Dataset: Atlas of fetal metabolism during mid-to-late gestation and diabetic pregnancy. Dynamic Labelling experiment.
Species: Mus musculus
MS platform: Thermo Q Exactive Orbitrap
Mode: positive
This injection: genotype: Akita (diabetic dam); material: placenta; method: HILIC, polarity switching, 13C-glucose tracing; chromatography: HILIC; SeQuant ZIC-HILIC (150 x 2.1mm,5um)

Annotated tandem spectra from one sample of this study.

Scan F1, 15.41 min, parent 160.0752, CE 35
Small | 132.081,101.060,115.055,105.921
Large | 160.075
Ion formula C10H10NO+; adduct and structure open.
Ranked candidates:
- Echinopsine, Cn1ccc(=O)c2ccccc21 as [M+H]+ 0.06
- 5-Hydroxytryptophol, OCCc1c[nH]c2ccc(O)cc12 as [M+H-H2O]+ 0.04
- none of these 0.90
Peak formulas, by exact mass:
- 115.055 = C9H7+
- 132.081 = C9H10N+
- 160.075 = C10H10NO+ (precursor)

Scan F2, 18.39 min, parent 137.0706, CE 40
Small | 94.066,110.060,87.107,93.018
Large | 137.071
Ion formula C7H9N2O+; adduct and structure open.
Peak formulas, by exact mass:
- 94.066 = C6H8N+
- 110.060 = C6H8NO+
- 137.071 = C7H9N2O+ (precursor)

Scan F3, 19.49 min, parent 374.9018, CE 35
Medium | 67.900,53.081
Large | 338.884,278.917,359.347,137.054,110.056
Not annotated.

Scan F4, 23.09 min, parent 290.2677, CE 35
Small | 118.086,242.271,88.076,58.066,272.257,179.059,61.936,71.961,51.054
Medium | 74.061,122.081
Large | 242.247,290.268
Likely formula C16H35NO3 ([M+H]+, ion C16H36NO3+). Class: Organonitrogen compounds.
Ranked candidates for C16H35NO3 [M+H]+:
- N,N-bis(2-hydroxyethyl)dodecan-1-amine oxide, CCCCCCCCCCCC[N+]([O-])(CCO)CCO 0.49
- none of these 0.51
Peak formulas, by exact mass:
- 58.066 = C3H8N+
- 74.061 = C3H8NO+
- 88.076 = C4H10NO+
- 118.086 = C5H12NO2+
- 122.081 = C4H12NO3+
- 242.247 = C15H32NO+
- 272.257 = C16H34NO2+
- 290.268 = C16H36NO3+ (precursor)

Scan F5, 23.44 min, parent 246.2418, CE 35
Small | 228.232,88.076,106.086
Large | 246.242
Ion formula C14H32NO2+; adduct and structure open. Class: Fatty Acyls.
Peak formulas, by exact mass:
- 228.232 = C14H30NO+
- 246.242 = C14H32NO2+ (precursor)
